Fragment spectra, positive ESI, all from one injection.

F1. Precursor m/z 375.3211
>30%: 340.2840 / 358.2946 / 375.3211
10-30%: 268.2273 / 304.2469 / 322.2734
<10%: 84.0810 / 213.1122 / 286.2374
The ion is C20H43N2O4+. RT = 161 s.
Assigned peaks: 84.0810 C5H10N+; 286.2374 C16H32NO3+ (C4H11NO lost); 322.2734 C20H36NO2+ (2 H2O + NH3 lost); 340.2840 C20H38NO3+ (H2O + NH3 lost); 358.2946 C20H40NO4+ (NH3 lost); 375.3211 precursor

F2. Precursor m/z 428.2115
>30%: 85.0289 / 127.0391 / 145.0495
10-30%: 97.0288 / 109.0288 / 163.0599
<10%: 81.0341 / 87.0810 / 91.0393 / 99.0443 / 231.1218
Ion C17H34NO11+, likely [M+NH4]+ of C17H30O11; structure open. Class: Fatty Acyls. RT = 166 s.
Candidates for C17H30O11 [M+NH4]+, with the chance of each: CC(C)=CCOC1OC(COC2OC(CO)C(O)C(O)C2O)C(O)C(O)C1O (35%); Lentztrehalose B, CC(C)=CCOC1C(CO)OC(OC2OC(CO)C(O)C(O)C2O)C(O)C1O (3%); other (62%)
Assigned peaks: 81.0341 C5H5O+; 85.0289 C4H5O2+; 87.0810 C5H11O+; 91.0393 C3H7O3+; 97.0288 C5H5O2+; 99.0443 C5H7O2+; 109.0288 C6H5O2+; 127.0391 C6H7O3+; 145.0495 C6H9O4+; 163.0599 C6H11O5+

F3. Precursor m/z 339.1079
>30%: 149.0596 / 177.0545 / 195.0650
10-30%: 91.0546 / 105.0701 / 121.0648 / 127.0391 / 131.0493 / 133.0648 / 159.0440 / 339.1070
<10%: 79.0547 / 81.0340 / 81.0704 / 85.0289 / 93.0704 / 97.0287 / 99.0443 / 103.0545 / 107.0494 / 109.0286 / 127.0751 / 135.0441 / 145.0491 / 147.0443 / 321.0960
The ion is C16H19O8+. RT = 170 s.
Assigned peaks: 79.0547 C6H7+; 81.0340 C5H5O+; 85.0289 C4H5O2+; 91.0546 C7H7+; 93.0704 C7H9+; 103.0545 C8H7+; 105.0701 C8H9+; 109.0286 C6H5O2+; 121.0648 C8H9O+; 127.0391 C6H7O3+; 127.0751 C7H11O2+; 131.0493 C9H7O+; 133.0648 C9H9O+; 149.0596 C9H9O2+ (C7H10O6 lost); 159.0440 C10H7O2+ (C6H12O6 lost); 177.0545 C10H9O3+ (C6H10O5 lost); 195.0650 C10H11O4+ (C6H8O4 lost); 339.1070 precursor

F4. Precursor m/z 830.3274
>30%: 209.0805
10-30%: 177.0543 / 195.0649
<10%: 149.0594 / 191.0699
Ion C34H56NO22+, likely [2M+NH4]+ of C17H26O11; structure open. Another ion of the same compound would help confirm this. RT = 170 s.
Assigned peaks: 149.0594 C9H9O2+; 177.0543 C10H9O3+; 191.0699 C11H11O3+; 195.0649 C10H11O4+; 209.0805 C11H13O4+

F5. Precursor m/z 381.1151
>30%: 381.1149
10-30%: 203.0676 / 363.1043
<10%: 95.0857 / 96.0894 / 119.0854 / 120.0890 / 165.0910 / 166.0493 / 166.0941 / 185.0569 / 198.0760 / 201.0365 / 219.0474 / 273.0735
Ion C16H22NaO9+, likely [M+Na]+ of C16H22O9; structure open. RT = 175 s.
Assigned peaks: 95.0857 C7H11+; 185.0569 C10H10NaO2+ (C6H12O7 lost); 201.0365 C6H10NaO6+ (C10H12O3 lost); 203.0676 C10H12NaO3+ (C6H10O6 lost); 219.0474 C6H12NaO7+ (C10H10O2 lost); 363.1043 C16H20NaO8+ (H2O lost); 381.1149 precursor

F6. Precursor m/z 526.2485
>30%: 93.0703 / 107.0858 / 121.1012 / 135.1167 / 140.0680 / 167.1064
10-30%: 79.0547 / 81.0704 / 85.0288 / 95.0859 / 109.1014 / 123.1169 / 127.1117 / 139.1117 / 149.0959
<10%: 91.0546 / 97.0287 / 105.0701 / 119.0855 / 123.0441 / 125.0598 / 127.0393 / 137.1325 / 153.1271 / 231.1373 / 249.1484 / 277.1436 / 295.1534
Ion C22H40NO13+, likely [M+NH4]+ of C22H36O13; structure open. RT = 180 s.
Assigned peaks: 79.0547 C6H7+; 81.0704 C6H9+; 85.0288 C4H5O2+; 91.0546 C7H7+; 93.0703 C7H9+; 95.0859 C7H11+; 97.0287 C5H5O2+; 105.0701 C8H9+; 107.0858 C8H11+; 109.1014 C8H13+; 119.0855 C9H11+; 121.1012 C9H13+; 123.0441 C7H7O2+; 123.1169 C9H15+; 125.0598 C7H9O2+; 127.0393 C6H7O3+; 127.1117 C8H15O+; 135.1167 C10H15+; 137.1325 C10H17+; 139.1117 C9H15O+; 149.0959 C10H13O+; 153.1271 C10H17O+; 167.1064 C10H15O2+; 231.1373 C15H19O2+; 249.1484 C15H21O3+; 277.1436 C16H21O4+

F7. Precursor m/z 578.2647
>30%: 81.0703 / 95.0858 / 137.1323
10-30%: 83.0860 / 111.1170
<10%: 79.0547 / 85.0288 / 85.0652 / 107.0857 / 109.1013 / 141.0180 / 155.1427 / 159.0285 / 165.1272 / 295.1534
The ion is C22H44NO16+. Another ion of the same compound would help confirm this. RT = 180 s.
Assigned peaks: 81.0703 C6H9+; 83.0860 C6H11+; 85.0652 C5H9O+; 95.0858 C7H11+; 111.1170 C8H15+; 137.1323 C10H17+; 155.1427 C10H19O+; 159.0285 C6H7O5+; 165.1272 C11H17O+; 295.1534 C16H23O5+

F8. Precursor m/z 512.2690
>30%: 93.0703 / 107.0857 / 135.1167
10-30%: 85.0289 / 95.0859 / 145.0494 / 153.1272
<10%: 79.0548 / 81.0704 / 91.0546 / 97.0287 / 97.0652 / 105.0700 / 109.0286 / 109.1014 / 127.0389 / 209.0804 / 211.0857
Ion C22H42NO12+, likely [M+NH4]+ of C22H38O12; structure open. RT = 182 s.
Assigned peaks: 79.0548 C6H7+; 81.0704 C6H9+; 85.0289 C4H5O2+; 91.0546 C7H7+; 93.0703 C7H9+; 95.0859 C7H11+; 97.0287 C5H5O2+; 97.0652 C6H9O+; 107.0857 C8H11+; 109.1014 C8H13+; 127.0389 C6H7O3+; 135.1167 C10H15+; 145.0494 C6H9O4+; 153.1272 C10H17O+; 209.0804 C11H13O4+

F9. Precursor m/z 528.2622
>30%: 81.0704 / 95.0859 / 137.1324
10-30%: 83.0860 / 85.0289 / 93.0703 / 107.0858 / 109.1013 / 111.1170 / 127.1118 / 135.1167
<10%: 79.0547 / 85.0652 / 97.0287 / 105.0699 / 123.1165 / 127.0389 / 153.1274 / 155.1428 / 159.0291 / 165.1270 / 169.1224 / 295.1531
Ion C22H42NO13+, likely [M+NH4]+ of C22H38O13; structure open. RT = 185 s.
Assigned peaks: 81.0704 C6H9+; 83.0860 C6H11+; 85.0289 C4H5O2+; 85.0652 C5H9O+; 93.0703 C7H9+; 95.0859 C7H11+; 97.0287 C5H5O2+; 107.0858 C8H11+; 109.1013 C8H13+; 111.1170 C8H15+; 123.1165 C9H15+; 127.1118 C8H15O+; 135.1167 C10H15+; 137.1324 C10H17+; 155.1428 C10H19O+; 159.0291 C6H7O5+; 165.1270 C11H17O+; 169.1224 C10H17O2+

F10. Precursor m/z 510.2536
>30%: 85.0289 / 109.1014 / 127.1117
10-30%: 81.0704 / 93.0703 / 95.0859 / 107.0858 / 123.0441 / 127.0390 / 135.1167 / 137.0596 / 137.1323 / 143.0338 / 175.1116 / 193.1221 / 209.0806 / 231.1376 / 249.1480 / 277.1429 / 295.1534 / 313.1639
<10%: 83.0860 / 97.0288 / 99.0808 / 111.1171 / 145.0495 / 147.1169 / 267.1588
Ion C22H40NO12+, likely [M+NH4]+ of C22H36O12; structure open. RT = 185 s.
Assigned peaks: 81.0704 C6H9+; 83.0860 C6H11+; 85.0289 C4H5O2+; 93.0703 C7H9+; 95.0859 C7H11+; 97.0288 C5H5O2+; 99.0808 C6H11O+; 107.0858 C8H11+; 109.1014 C8H13+; 111.1171 C8H15+; 123.0441 C7H7O2+; 127.0390 C6H7O3+; 127.1117 C8H15O+; 135.1167 C10H15+; 137.0596 C8H9O2+; 137.1323 C10H17+; 143.0338 C6H7O4+; 145.0495 C6H9O4+; 147.1169 C11H15+; 175.1116 C12H15O+; 193.1221 C12H17O2+; 209.0806 C11H13O4+; 231.1376 C15H19O2+; 249.1480 C15H21O3+; 267.1588 C15H23O4+; 277.1429 C16H21O4+; 313.1639 C16H25O6+ (C6H15NO6 lost)

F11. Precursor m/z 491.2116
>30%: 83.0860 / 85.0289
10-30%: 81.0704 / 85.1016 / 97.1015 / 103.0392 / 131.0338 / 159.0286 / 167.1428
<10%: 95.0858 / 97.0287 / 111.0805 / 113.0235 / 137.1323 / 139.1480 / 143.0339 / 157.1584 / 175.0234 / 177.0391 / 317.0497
Tentative composition C22H35O12+. RT = 188 s.
Assigned peaks: 81.0704 C6H9+; 83.0860 C6H11+; 85.0289 C4H5O2+; 85.1016 C6H13+; 95.0858 C7H11+; 97.0287 C5H5O2+; 97.1015 C7H13+; 103.0392 C4H7O3+; 113.0235 C5H5O3+; 131.0338 C5H7O4+; 137.1323 C10H17+; 143.0339 C6H7O4+; 157.1584 C10H21O+; 159.0286 C6H7O5+; 167.1428 C11H19O+; 177.0391 C6H9O6+; 317.0497 C12H13O10+ (C10H22O2 lost)

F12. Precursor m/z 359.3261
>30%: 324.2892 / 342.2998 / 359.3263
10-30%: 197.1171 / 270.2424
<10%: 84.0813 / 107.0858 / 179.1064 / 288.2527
Ion C20H43N2O3+, likely [M+H]+ of C20H42N2O3; structure open. RT = 192 s.
Assigned peaks: 84.0813 C5H10N+; 197.1171 C11H17O3+ (C9H26N2 lost); 270.2424 C16H32NO2+ (C4H11NO lost); 288.2527 C16H34NO3+ (C4H9N lost); 324.2892 C20H38NO2+ (H2O + NH3 lost); 342.2998 C20H40NO3+ (NH3 lost); 359.3263 precursor

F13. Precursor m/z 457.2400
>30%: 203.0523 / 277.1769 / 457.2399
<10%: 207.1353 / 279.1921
Ion C21H38NaO9+, likely [M+Na]+ of C21H38O9; structure open. Class: Prenol lipids. RT = 193 s.
Assigned peaks: 203.0523 C6H12NaO6+; 207.1353 C11H20NaO2+; 277.1769 C15H26NaO3+ (C6H12O6 lost); 457.2399 precursor

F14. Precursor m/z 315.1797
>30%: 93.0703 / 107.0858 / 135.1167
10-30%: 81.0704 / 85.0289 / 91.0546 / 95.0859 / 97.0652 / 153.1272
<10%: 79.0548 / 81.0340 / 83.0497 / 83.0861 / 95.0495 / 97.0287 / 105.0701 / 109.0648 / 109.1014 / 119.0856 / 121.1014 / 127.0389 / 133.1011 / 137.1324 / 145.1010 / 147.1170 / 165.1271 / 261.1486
The ion is C16H27O6+. RT = 197 s.
Assigned peaks: 79.0548 C6H7+; 81.0704 C6H9+; 83.0861 C6H11+; 85.0289 C4H5O2+; 91.0546 C7H7+; 93.0703 C7H9+; 95.0495 C6H7O+; 95.0859 C7H11+; 97.0287 C5H5O2+; 97.0652 C6H9O+; 105.0701 C8H9+; 107.0858 C8H11+; 109.0648 C7H9O+; 109.1014 C8H13+; 119.0856 C9H11+ (C7H16O6 lost); 121.1014 C9H13+ (C7H14O6 lost); 127.0389 C6H7O3+ (C10H20O3 lost); 135.1167 C10H15+ (C6H12O6 lost); 137.1324 C10H17+ (C6H10O6 lost); 153.1272 C10H17O+ (C6H10O5 lost); 165.1271 C11H17O+ (C5H10O5 lost)

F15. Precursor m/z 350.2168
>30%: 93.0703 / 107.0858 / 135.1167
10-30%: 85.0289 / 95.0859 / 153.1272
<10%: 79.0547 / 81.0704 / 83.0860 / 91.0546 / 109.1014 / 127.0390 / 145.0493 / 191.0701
Ion C16H32NO7+, likely [M+NH4]+ of C16H28O7; structure open. RT = 198 s.
Candidates for C16H28O7 [M+NH4]+, with the chance of each: CC(C)C1(OC2OC(CO)C(O)C(O)C2O)CC=C(CO)CC1 (5%); CC(C)=CCC(O)C(C)=CCOC1OC(CO)C(O)C(O)C1O (5%); other (90%)
Assigned peaks: 79.0547 C6H7+; 81.0704 C6H9+; 83.0860 C6H11+; 85.0289 C4H5O2+; 91.0546 C7H7+; 93.0703 C7H9+; 95.0859 C7H11+; 107.0858 C8H11+; 109.1014 C8H13+; 135.1167 C10H15+; 153.1272 C10H17O+ (C6H15NO6 lost)

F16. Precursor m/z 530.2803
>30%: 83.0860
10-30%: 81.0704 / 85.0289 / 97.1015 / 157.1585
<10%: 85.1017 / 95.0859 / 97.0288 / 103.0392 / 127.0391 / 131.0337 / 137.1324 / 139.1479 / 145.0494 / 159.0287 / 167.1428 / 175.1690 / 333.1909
Ion C22H44NO13+, likely [M+NH4]+ of C22H40O13; structure open. Class: Fatty Acyls. RT = 199 s.
Assigned peaks: 81.0704 C6H9+; 83.0860 C6H11+; 85.0289 C4H5O2+; 85.1017 C6H13+; 97.0288 C5H5O2+; 97.1015 C7H13+; 103.0392 C4H7O3+; 127.0391 C6H7O3+; 131.0337 C5H7O4+; 137.1324 C10H17+; 157.1585 C10H21O+; 159.0287 C6H7O5+; 167.1428 C11H19O+; 175.1690 C10H23O2+

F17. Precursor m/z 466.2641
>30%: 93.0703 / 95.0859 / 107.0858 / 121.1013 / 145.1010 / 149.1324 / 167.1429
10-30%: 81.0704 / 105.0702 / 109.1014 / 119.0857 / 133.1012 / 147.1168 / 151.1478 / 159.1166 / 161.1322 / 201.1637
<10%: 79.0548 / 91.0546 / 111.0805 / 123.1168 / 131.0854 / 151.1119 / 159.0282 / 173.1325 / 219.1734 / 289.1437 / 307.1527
Ion C21H40NO10+, likely [M+NH4]+ of C21H36O10; structure open. RT = 202 s.
Assigned peaks: 79.0548 C6H7+; 81.0704 C6H9+; 91.0546 C7H7+; 93.0703 C7H9+; 95.0859 C7H11+; 105.0702 C8H9+; 107.0858 C8H11+; 109.1014 C8H13+; 111.0805 C7H11O+; 119.0857 C9H11+; 121.1013 C9H13+; 123.1168 C9H15+; 131.0854 C10H11+; 133.1012 C10H13+; 145.1010 C11H13+; 147.1168 C11H15+; 149.1324 C11H17+; 151.1119 C10H15O+; 151.1478 C11H19+; 159.0282 C6H7O5+; 159.1166 C12H15+; 161.1322 C12H17+; 167.1429 C11H19O+; 173.1325 C13H17+; 201.1637 C15H21+

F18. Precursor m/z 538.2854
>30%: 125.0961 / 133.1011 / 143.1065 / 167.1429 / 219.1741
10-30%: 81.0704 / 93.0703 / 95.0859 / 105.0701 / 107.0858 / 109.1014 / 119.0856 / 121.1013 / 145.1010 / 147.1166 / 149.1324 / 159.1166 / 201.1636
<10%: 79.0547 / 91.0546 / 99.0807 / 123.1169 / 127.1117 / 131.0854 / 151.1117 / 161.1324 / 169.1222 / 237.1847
Ion C24H44NO12+, likely [M+NH4]+ of C24H40O12; structure open. RT = 204 s.
Assigned peaks: 79.0547 C6H7+; 81.0704 C6H9+; 91.0546 C7H7+; 93.0703 C7H9+; 95.0859 C7H11+; 99.0807 C6H11O+; 105.0701 C8H9+; 107.0858 C8H11+; 109.1014 C8H13+; 119.0856 C9H11+; 121.1013 C9H13+; 123.1169 C9H15+; 125.0961 C8H13O+; 127.1117 C8H15O+; 131.0854 C10H11+; 133.1011 C10H13+; 143.1065 C8H15O2+; 145.1010 C11H13+; 147.1166 C11H15+; 149.1324 C11H17+; 151.1117 C10H15O+; 159.1166 C12H15+; 161.1324 C12H17+; 167.1429 C11H19O+; 169.1222 C10H17O2+; 201.1636 C15H21+; 219.1741 C15H23O+; 237.1847 C15H25O2+

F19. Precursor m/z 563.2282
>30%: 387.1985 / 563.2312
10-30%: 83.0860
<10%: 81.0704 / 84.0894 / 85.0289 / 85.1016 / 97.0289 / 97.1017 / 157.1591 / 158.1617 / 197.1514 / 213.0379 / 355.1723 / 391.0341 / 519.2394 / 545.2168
Precursor ion composition C26H28FN10O4+; no structure assigned. RT = 207 s.
Assigned peaks: 81.0704 C6H9+; 83.0860 C6H11+; 85.0289 C4H5O2+; 97.1017 C7H13+; 157.1591 C10H21O+; 519.2394 C25H28FN10O2+ (CO2 lost); 545.2168 C26H26FN10O3+ (H2O lost); 563.2312 precursor

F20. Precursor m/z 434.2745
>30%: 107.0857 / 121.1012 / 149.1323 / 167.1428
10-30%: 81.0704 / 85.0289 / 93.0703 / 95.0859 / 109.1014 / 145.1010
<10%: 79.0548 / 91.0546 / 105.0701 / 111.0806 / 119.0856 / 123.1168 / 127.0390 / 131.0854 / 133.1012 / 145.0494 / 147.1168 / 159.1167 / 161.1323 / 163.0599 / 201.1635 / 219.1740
Ion C21H40NO8+, likely [M+NH4]+ of C21H36O8; structure open. Class: Prenol lipids. RT = 208 s.
Assigned peaks: 81.0704 C6H9+; 85.0289 C4H5O2+; 91.0546 C7H7+; 93.0703 C7H9+; 95.0859 C7H11+; 105.0701 C8H9+; 107.0857 C8H11+; 109.1014 C8H13+; 111.0806 C7H11O+; 119.0856 C9H11+; 121.1012 C9H13+; 127.0390 C6H7O3+; 133.1012 C10H13+; 145.0494 C6H9O4+; 145.1010 C11H13+; 149.1323 C11H17+; 159.1167 C12H15+; 161.1323 C12H17+; 163.0599 C6H11O5+; 167.1428 C11H19O+; 201.1635 C15H21+

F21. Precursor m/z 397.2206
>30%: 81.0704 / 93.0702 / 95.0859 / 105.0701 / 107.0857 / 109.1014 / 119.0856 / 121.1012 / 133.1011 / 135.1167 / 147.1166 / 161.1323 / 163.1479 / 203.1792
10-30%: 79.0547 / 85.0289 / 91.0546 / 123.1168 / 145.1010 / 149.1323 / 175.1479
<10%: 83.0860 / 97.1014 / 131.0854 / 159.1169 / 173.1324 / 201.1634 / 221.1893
The ion is C21H33O7+. RT = 215 s.
Assigned peaks: 79.0547 C6H7+; 81.0704 C6H9+; 83.0860 C6H11+; 85.0289 C4H5O2+; 91.0546 C7H7+; 93.0702 C7H9+; 95.0859 C7H11+; 97.1014 C7H13+; 105.0701 C8H9+; 107.0857 C8H11+; 109.1014 C8H13+; 119.0856 C9H11+; 121.1012 C9H13+; 123.1168 C9H15+; 131.0854 C10H11+; 133.1011 C10H13+; 135.1167 C10H15+; 145.1010 C11H13+; 147.1166 C11H15+; 149.1323 C11H17+; 159.1169 C12H15+; 161.1323 C12H17+; 163.1479 C12H19+; 173.1324 C13H17+; 175.1479 C13H19+; 201.1634 C15H21+ (C6H12O7 lost); 203.1792 C15H23+ (C6H10O7 lost); 221.1893 C15H25O+ (C6H8O6 lost)

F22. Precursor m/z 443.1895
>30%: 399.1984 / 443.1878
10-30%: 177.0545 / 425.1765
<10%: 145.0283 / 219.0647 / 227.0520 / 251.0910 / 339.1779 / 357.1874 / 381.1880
Ion C19H32NaO10+, likely [M+Na]+ of C19H32O10; structure open. RT = 219 s.
Assigned peaks: 145.0283 C9H5O2+; 177.0545 C10H9O3+; 219.0647 C12H11O4+; 339.1779 C16H28NaO6+ (C3H4O4 lost); 381.1880 C18H30NaO7+ (CH2O3 lost); 399.1984 C18H32NaO8+ (CO2 lost); 443.1878 precursor

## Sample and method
Source: Stachytarpheta cayennensis
Acquired on: Q Exactive
Preparation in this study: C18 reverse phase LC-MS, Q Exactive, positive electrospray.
Extract: methanol-water (4:1)
Method: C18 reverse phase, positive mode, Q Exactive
Latitude and longitude as deposited: 21.59 N, 157.96 W
Material: plant
Title: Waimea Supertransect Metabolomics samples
